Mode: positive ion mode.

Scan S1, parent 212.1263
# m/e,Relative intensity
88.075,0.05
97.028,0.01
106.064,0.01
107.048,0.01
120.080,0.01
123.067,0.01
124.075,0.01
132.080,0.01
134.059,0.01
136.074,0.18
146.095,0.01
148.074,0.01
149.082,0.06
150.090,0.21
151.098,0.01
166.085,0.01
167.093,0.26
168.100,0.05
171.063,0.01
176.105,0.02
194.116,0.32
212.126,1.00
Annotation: C11H18NO3+; most likely C11H17NO3 as [M+H]+. No structure assigned. (p = 1.00). Elutes at 88 s.
Candidates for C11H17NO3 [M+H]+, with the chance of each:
  0.14 5-[bis(2-hydroxyethyl)amino]-2-methylphenol, Cc1ccc(N(CCO)CCO)cc1O
  0.07 Cc1ccc(O)c(N(CCO)CCO)c1 (in silico)
  0.03 Cc1ccc(N(CCO)CCO)c(O)c1 (in silico)
  0.76 other
Annotated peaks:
  88.075 C4H10NO+
  106.064 C7H8N+
  134.059 C8H8NO+ (loss of C3H10O2)
  136.074 C8H10NO+ (loss of C3H8O2)
  149.082 C9H11NO+•
  150.090 C9H12NO+ (loss of C2H6O2)
  167.093 C9H13NO2+•
  168.100 C9H14NO2+ (loss of C2H4O)
  176.105 C11H14NO+ (loss of 2 H2O)
  194.116 C11H16NO2+ (loss of H2O)
  212.126 C11H18NO3+ precursor

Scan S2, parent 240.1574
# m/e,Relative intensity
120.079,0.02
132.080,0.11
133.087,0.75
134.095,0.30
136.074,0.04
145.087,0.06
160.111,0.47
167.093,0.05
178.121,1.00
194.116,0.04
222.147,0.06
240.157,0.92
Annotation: Ion formula C13H22NO3+; adduct and structure open. Class: Benzene and substituted derivatives. (p = 1.00). Elutes at 92 s.
Annotated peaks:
  132.080 C9H10N+
  134.095 C9H12N+
  136.074 C8H10NO+
  160.111 C11H14N+ (loss of C2H8O3)
  178.121 C11H16NO+ (loss of C2H6O2)
  222.147 C13H20NO2+ (loss of H2O)
  240.157 C13H22NO3+ precursor

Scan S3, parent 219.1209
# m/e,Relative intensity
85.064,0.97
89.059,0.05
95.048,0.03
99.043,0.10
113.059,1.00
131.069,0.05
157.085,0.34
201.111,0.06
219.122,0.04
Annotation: C10H19O5+; most likely C10H18O5 as [M+H]+. No structure assigned. (p = 0.96). Elutes at 93 s.
Candidates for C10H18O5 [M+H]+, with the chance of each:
  0.17 CC(=O)CCCC(=O)OCCOCCO (in silico)
  0.83 other
Annotated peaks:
  85.064 C5H9O+
  89.059 C4H9O2+
  99.043 C5H7O2+
  113.059 C6H9O2+
  131.069 C6H11O3+ (loss of C4H8O2)
  157.085 C8H13O3+ (loss of C2H6O2)
  201.111 C10H17O4+ (loss of H2O)
  219.122 C10H19O5+ precursor

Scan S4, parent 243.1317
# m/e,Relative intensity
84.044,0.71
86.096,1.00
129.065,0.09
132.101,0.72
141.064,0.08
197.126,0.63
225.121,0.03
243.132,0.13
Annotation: Ion formula C11H19N2O4+; adduct and structure open. Class: Carboxylic acids and derivatives. (p = 1.00). Elutes at 109 s.
Annotated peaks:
  84.044 C4H6NO+
  86.096 C5H12N+
  129.065 C5H9N2O2+
  132.101 C6H14NO2+
  141.064 C6H9N2O2+
  197.126 C10H17N2O2+ (loss of CH2O2)
  243.132 C11H19N2O4+ precursor

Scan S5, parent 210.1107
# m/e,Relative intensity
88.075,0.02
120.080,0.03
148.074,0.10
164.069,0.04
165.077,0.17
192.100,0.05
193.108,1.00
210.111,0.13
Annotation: C11H16NO3+; most likely C11H15NO3 as [M+H]+. No structure assigned. (p = 0.86). Elutes at 102 s.
Annotated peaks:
  148.074 C9H10NO+ (loss of C2H6O2)
  165.077 C9H11NO2+•
  192.100 C11H14NO2+ (loss of H2O)
  193.108 C11H15NO2+•
  210.111 C11H16NO3+ precursor

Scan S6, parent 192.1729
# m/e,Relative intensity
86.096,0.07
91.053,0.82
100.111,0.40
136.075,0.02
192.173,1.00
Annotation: Ion formula C13H22N+; adduct and structure open. Class: Benzene and substituted derivatives. (p = 1.00). Elutes at 110 s.
Annotated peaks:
  86.096 C5H12N+
  91.053 C7H7+
  100.111 C6H14N+ (loss of C7H8)
  192.173 C13H22N+ precursor

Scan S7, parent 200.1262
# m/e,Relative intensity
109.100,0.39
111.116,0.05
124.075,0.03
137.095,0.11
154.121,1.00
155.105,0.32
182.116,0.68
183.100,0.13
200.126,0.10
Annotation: C10H18NO3+; most likely C10H17NO3 as [M+H]+. No structure assigned. (p = 0.94). Elutes at 94 s.
Annotated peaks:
  109.100 C8H13+ (loss of C2H5NO3)
  111.116 C8H15+ (loss of C2H3NO3)
  137.095 C9H13O+ (loss of CH5NO2)
  154.121 C9H16NO+ (loss of CH2O2)
  155.105 C9H15O2+ (loss of CH3NO)
  182.116 C10H16NO2+ (loss of H2O)
  183.100 C10H15O3+ (loss of NH3)
  200.126 C10H18NO3+ precursor

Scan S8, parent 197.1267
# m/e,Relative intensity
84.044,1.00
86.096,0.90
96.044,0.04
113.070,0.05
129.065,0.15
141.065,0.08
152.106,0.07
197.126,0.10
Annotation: Ion formula C10H17N2O2+; adduct and structure open. Class: Carboxylic acids and derivatives. (p = 0.93). Elutes at 111 s.
Annotated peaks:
  84.044 C4H6NO+
  86.096 C5H12N+
  96.044 C5H6NO+
  113.070 C5H9N2O+ (loss of C5H8O)
  129.065 C5H9N2O2+ (loss of C5H8)
  141.065 C6H9N2O2+ (loss of C4H8)
  152.106 C9H14NO+ (loss of CH3NO)
  197.126 C10H17N2O2+ precursor

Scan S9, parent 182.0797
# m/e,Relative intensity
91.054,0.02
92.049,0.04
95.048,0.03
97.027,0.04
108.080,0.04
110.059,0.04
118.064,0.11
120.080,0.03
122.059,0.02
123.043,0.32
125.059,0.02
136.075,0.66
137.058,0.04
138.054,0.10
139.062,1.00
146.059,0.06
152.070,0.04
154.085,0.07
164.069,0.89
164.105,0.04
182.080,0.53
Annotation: C9H12NO3+; most likely C9H11NO3 as [M+H]+. No structure assigned. Class: Phenols. (p = 0.94). Elutes at 105 s.
Candidates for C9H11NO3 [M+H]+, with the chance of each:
  0.30 Adrenalone, CNCC(=O)c1ccc(O)c(O)c1
  0.70 other
Annotated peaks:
  97.027 C5H5O2+ (loss of C4H7NO)
  108.080 C7H10N+ (loss of C2H2O3)
  118.064 C8H8N+ (loss of CH2O2 + H2O)
  123.043 C7H7O2+ (loss of C2H5NO)
  136.075 C8H10NO+ (loss of CH2O2)
  137.058 C8H9O2+ (loss of CH3NO)
  138.054 C7H8NO2+ (loss of C2H4O)
  139.062 C7H9NO2+•
  146.059 C9H8NO+ (loss of 2 H2O)
  152.070 C8H10NO2+ (loss of CH2O)
  154.085 C8H12NO2+ (loss of CO)
  164.069 C9H10NO2+ (loss of H2O)
  182.080 C9H12NO3+ precursor

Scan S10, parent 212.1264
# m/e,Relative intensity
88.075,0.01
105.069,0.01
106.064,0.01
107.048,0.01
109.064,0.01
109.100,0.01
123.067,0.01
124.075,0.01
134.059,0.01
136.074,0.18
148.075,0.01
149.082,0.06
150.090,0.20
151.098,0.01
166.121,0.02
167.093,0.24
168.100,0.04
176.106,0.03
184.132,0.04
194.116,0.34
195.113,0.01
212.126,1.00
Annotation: C11H18NO3+; most likely C11H17NO3 as [M+H]+. No structure assigned. (p = 1.00). Elutes at 100 s.
Candidates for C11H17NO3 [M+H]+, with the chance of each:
  0.14 5-[bis(2-hydroxyethyl)amino]-2-methylphenol, Cc1ccc(N(CCO)CCO)cc1O
  0.07 Cc1ccc(O)c(N(CCO)CCO)c1 (in silico)
  0.03 Cc1ccc(N(CCO)CCO)c(O)c1 (in silico)
  0.76 other
Annotated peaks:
  109.100 C8H13+
  134.059 C8H8NO+ (loss of C3H10O2)
  136.074 C8H10NO+ (loss of C3H8O2)
  149.082 C9H11NO+•
  150.090 C9H12NO+ (loss of C2H6O2)
  166.121 C10H16NO+ (loss of CH2O2)
  167.093 C9H13NO2+•
  168.100 C9H14NO2+ (loss of C2H4O)
  176.106 C11H14NO+ (loss of 2 H2O)
  184.132 C10H18NO2+ (loss of CO)
  194.116 C11H16NO2+ (loss of H2O)
  212.126 C11H18NO3+ precursor

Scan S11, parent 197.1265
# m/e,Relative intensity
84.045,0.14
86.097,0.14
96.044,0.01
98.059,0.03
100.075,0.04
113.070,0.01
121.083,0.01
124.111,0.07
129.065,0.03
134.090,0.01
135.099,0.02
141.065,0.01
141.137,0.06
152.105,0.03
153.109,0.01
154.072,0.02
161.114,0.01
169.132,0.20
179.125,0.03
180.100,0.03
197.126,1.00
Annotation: Ion formula C10H17N2O2+; adduct and structure open. (p = 1.00). Elutes at 83 s.
Annotated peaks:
  86.097 C5H12N+
  98.059 C5H8NO+ (loss of C5H9NO)
  100.075 C5H10NO+ (loss of C5H7NO)
  113.070 C5H9N2O+ (loss of C5H8O)
  124.111 C8H14N+ (loss of C2H3NO2)
  129.065 C5H9N2O2+ (loss of C5H8)
  141.065 C6H9N2O2+ (loss of C4H8)
  141.137 C8H17N2+ (loss of C2O2)
  152.105 C9H14NO+ (loss of CH3NO)
  154.072 C7H10N2O2+•
  169.132 C9H17N2O+ (loss of CO)
  180.100 C10H14NO2+ (loss of NH3)
  197.126 C10H17N2O2+ precursor

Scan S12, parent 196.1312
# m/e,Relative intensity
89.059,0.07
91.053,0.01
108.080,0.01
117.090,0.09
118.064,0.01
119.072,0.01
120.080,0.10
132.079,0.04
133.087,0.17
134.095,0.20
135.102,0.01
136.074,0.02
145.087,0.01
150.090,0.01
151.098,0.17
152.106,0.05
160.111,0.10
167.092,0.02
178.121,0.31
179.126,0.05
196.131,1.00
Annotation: [M+H]+ of 2,2'-[(4-Methylphenyl)imino]diethanol (C11H17NO2); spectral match. c1(N(CCO)CCO)ccc(C)cc1. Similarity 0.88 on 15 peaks. Elutes at 83 s.
Annotated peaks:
  91.053 C7H7+ (piece *c1ccc(C)cc1)
  108.080 C7H10N+ (loss of C4H8O2)
  118.064 C8H8N+ (loss of C3H10O2)
  120.080 C8H10N+ (loss of C3H8O2)
  132.079 C9H10N+ (loss of C2H8O2)
  134.095 C9H12N+ (loss of C2H6O2)
  150.090 C9H12NO+ (loss of C2H6O)
  151.098 C9H13NO+•
  152.106 C9H14NO+ (loss of C2H4O)
  160.111 C11H14N+ (loss of 2 H2O)
  178.121 C11H16NO+ (loss of H2O)
  196.131 C11H18NO2+ precursor

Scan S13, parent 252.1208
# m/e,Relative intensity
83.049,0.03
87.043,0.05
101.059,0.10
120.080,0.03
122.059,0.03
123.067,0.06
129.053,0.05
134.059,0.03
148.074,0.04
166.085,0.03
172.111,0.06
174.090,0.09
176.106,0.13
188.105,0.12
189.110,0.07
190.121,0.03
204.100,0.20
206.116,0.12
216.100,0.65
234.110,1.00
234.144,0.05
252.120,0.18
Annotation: C13H18NO4+; most likely C13H17NO4 as [M+H]+. No structure assigned. (p = 0.94). Elutes at 102 s.
Annotated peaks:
  87.043 C4H7O2+
  101.059 C5H9O2+
  129.053 C6H9O3+
  172.111 C12H14N+ (loss of CH4O4)
  174.090 C11H12NO+ (loss of C2H6O3)
  176.106 C11H14NO+ (loss of C2H4O3)
  188.105 C12H14NO+ (loss of CH2O2 + H2O)
  204.100 C12H14NO2+ (loss of CH4O2)
  206.116 C12H16NO2+ (loss of CH2O2)
  216.100 C13H14NO2+ (loss of 2 H2O)
  234.110 C13H16NO3+ (loss of H2O)
  252.120 C13H18NO4+ precursor

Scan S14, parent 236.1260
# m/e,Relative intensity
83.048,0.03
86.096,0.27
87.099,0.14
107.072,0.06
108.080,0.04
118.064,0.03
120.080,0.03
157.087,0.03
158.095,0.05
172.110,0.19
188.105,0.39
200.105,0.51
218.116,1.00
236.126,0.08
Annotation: Ion formula C13H18NO3+; adduct and structure open. (p = 1.00). Elutes at 113 s.
Annotated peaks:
  86.096 C5H12N+
  108.080 C7H10N+
  158.095 C11H12N+ (loss of C2H6O3)
  172.110 C12H14N+ (loss of CH2O2 + H2O)
  188.105 C12H14NO+ (loss of CH4O2)
  200.105 C13H14NO+ (loss of 2 H2O)
  218.116 C13H16NO2+ (loss of H2O)
  236.126 C13H18NO3+ precursor

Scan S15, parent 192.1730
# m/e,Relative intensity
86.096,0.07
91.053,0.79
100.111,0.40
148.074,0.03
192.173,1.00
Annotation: Ion formula C13H22N+; adduct and structure open. Class: Benzene and substituted derivatives. (p = 1.00). Elutes at 105 s.
Annotated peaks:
  86.096 C5H12N+
  91.053 C7H7+
  100.111 C6H14N+ (loss of C7H8)
  192.173 C13H22N+ precursor

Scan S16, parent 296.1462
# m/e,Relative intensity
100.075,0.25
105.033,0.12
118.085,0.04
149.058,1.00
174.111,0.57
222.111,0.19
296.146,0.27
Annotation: Ion formula C15H22NO5+; adduct and structure open. Class: Benzene and substituted derivatives. (p = 0.94). Elutes at 111 s.
Annotated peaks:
  100.075 C5H10NO+
  105.033 C7H5O+
  149.058 C9H9O2+
  174.111 C8H16NO3+
  222.111 C12H16NO3+ (loss of C3H6O2)
  296.146 C15H22NO5+ precursor

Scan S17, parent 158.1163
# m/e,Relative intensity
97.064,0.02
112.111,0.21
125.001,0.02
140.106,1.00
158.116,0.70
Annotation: C8H16NO2+; most likely C8H15NO2 as [M+H]+. No structure assigned. (p = 0.87). Elutes at 93 s.
Candidates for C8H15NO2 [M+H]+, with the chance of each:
  0.25 1-[(2S)-2-hydroxypropyl]piperidin-2-one, CC(O)CN1CCCCC1=O
  0.75 other
Annotated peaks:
  112.111 C7H14N+ (loss of CH2O2)
  140.106 C8H14NO+ (loss of H2O)
  158.116 C8H16NO2+ precursor

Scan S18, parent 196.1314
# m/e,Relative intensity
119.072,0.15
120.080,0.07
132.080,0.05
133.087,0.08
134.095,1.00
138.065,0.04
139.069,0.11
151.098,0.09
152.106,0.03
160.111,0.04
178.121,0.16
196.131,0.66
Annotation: C11H17NO2, [M+H]+: 2,2'-[(4-Methylphenyl)imino]diethanol or an isomer (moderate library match). N(CCO)(CCO)c1ccc(C)cc1. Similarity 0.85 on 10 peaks. Elutes at 93 s.
Annotated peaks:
  119.072 C8H9N+•
  120.080 C8H10N+ (loss of C3H8O2)
  132.080 C9H10N+ (loss of C2H8O2)
  134.095 C9H12N+ (loss of C2H6O2)
  152.106 C9H14NO+ (loss of C2H4O)
  160.111 C11H14N+ (loss of 2 H2O)
  178.121 C11H16NO+ (loss of H2O)
  196.131 C11H18NO2+ precursor

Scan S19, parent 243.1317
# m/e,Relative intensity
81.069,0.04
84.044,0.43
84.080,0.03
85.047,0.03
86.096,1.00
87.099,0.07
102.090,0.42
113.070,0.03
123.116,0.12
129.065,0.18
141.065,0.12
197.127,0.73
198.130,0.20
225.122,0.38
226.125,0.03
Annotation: C11H19N2O4+; most likely C11H18N2O4 as [M+H]+. No structure assigned. Class: Carboxylic acids and derivatives. (p = 0.81). Elutes at 95 s.
Candidates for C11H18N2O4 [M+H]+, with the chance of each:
  0.07 3-(5-butan-2-yl-3,6-dioxopiperazin-2-yl)propanoic acid, CCC(C)C1NC(=O)C(CCC(=O)O)NC1=O
  0.06 PyroglutamylIsoleucine, CCC(C)C(NC(=O)C1CCC(=O)N1)C(=O)O
  0.05 Pyroglutamylleucine, CC(C)CC(NC(=O)C1CCC(=O)N1)C(=O)O
  0.82 other
Annotated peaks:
  81.069 C6H9+
  84.044 C4H6NO+
  86.096 C5H12N+
  102.090 C5H12NO+
  123.116 C9H15+
  129.065 C5H9N2O2+
  141.065 C6H9N2O2+
  197.127 C10H17N2O2+ (loss of CH2O2)
  225.122 C11H17N2O3+ (loss of H2O)

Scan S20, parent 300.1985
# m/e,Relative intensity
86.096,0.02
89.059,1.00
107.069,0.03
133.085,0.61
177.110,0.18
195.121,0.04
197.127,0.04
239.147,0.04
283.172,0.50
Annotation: Best structure, with high confidence: Hexaethylene glycol, OCCOCCOCCOCCOCCOCCO (C12H26O7, [M+NH4]+). Class: Organooxygen compounds. (p = 0.95). Elutes at 86 s.
Candidates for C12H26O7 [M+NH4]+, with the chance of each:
  0.95 Hexaethylene glycol, OCCOCCOCCOCCOCCOCCO
  0.05 other
Annotated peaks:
  89.059 C4H9O2+ (piece *CCOCCO)
  133.085 C6H13O3+ (piece *CCOCCOCCO)
  283.172 C12H27O7+ (loss of NH3)

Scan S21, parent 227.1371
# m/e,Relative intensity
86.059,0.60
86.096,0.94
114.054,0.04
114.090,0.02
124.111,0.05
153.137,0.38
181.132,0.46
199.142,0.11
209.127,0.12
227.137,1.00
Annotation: C11H19N2O3+; most likely C11H18N2O3 as [M+H]+. No structure assigned. (p = 0.98). Elutes at 100 s.
Candidates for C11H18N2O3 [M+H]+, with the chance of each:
  0.27 CC(C)CC1NC(=O)C2C(O)CCN2C1=O
  0.12 cyclo(L-Leu-L-4-Hyp), CC(C)CC1NC(=O)C2CC(O)CN2C1=O
  0.09 cyclo(2-Hydroxy-Pro-Leu), CC(C)CC1NC(=O)C2(O)CCCN2C1=O
  0.06 CCC(C)C1NC(=O)C2C(O)CCN2C1=O
  0.06 CC(C)CC1N=C(O)C2CCC(O)N2C1=O
  0.40 other
Annotated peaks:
  86.059 C4H8NO+
  86.096 C5H12N+
  124.111 C8H14N+
  153.137 C9H17N2+ (loss of C2H2O3)
  181.132 C10H17N2O+ (loss of CH2O2)
  199.142 C10H19N2O2+ (loss of CO)
  209.127 C11H17N2O2+ (loss of H2O)
  227.137 C11H19N2O3+ precursor

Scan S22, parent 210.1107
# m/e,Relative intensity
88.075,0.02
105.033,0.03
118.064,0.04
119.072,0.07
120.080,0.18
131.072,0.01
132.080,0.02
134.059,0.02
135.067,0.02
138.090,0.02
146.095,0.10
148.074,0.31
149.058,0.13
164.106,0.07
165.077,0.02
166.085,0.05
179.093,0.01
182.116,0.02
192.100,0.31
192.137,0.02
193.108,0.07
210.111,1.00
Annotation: C11H16NO3+; most likely C11H15NO3 as [M+H]+. No structure assigned. Class: Benzene and substituted derivatives. (p = 0.98). Elutes at 108 s.
Candidates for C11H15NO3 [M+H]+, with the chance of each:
  0.29 4-[bis(2-hydroxyethyl)amino]benzaldehyde, O=Cc1ccc(N(CCO)CCO)cc1
  0.71 other
Annotated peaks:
  88.075 C4H10NO+
  105.033 C7H5O+
  118.064 C8H8N+ (loss of C3H8O3)
  119.072 C8H9N+•
  120.080 C8H10N+ (loss of C3H6O3)
  132.080 C9H10N+ (loss of C2H6O3)
  134.059 C8H8NO+ (loss of C3H8O2)
  138.090 C8H12NO+ (loss of C3H4O2)
  146.095 C10H12N+ (loss of CH2O2 + H2O)
  148.074 C9H10NO+ (loss of C2H6O2)
  149.058 C9H9O2+ (loss of C2H7NO)
  164.106 C10H14NO+ (loss of CH2O2)
  166.085 C9H12NO2+ (loss of C2H4O)
  182.116 C10H16NO2+ (loss of CO)
  192.100 C11H14NO2+ (loss of H2O)
  193.108 C11H15NO2+•
  210.111 C11H16NO3+ precursor

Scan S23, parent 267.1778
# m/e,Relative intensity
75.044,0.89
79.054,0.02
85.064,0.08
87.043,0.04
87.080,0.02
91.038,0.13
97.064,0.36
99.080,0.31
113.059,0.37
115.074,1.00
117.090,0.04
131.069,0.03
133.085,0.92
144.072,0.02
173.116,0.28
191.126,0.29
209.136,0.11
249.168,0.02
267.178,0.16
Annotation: Ion formula C12H27O6+; adduct and structure open. (p = 1.00). Elutes at 108 s.
Annotated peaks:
  75.044 C3H7O2+
  85.064 C5H9O+
  91.038 C3H7O3+
  97.064 C6H9O+
  99.080 C6H11O+
  113.059 C6H9O2+
  115.074 C6H11O2+
  117.090 C6H13O2+
  133.085 C6H13O3+
  173.116 C9H17O3+ (loss of C3H10O3)
  191.126 C9H19O4+ (loss of C3H8O2)
  209.136 C9H21O5+ (loss of C3H6O)
  267.178 C12H27O6+ precursor

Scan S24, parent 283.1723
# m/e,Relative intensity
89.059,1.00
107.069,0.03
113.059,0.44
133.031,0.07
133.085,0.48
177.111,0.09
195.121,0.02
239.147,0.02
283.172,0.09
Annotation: Ion formula C12H27O7+; adduct and structure open. Class: Organooxygen compounds. (p = 1.00) Co-elutes with S20, which gives this ion as a fragment: possibly formed in the source. Elutes at 87 s.
Annotated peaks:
  89.059 C4H9O2+
  113.059 C6H9O2+
  133.085 C6H13O3+
  177.111 C8H17O4+
  283.172 C12H27O7+ precursor

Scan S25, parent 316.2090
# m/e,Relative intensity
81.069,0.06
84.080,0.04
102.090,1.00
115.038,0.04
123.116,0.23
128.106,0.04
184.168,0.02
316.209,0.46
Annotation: C16H30NO5+; most likely C16H29NO5 as [M+H]+. No structure assigned. Class: Fatty Acyls. (p = 0.91). Elutes at 100 s.
Candidates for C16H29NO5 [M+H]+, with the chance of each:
  0.11 COC(=O)CCC(=O)OCCN1C(C)(C)CC(O)CC1(C)C
  0.03 CC1(C)CC(OC(=O)CCCC(=O)O)CC(C)(C)N1CCO (in silico)
  0.03 COC(=O)CCC(=O)OC1CC(C)(C)N(CCO)C(C)(C)C1 (in silico)
  0.83 other
Annotated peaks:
  81.069 C6H9+
  84.080 C5H10N+
  102.090 C5H12NO+
  115.038 C5H7O3+
  123.116 C9H15+
  128.106 C7H14NO+
  316.209 C16H30NO5+ precursor

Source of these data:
Organism: Homo sapiens
MS platform: Q Exactive
Study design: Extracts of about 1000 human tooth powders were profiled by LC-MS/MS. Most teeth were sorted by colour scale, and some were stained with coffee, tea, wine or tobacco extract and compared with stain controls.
Clinical group: no disease reported
Method: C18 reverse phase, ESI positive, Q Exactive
Material: tooth powder
Extract: methanol-water (1:1)
Study: phase2 1000 teeth
Keywords: Teeth, Stains
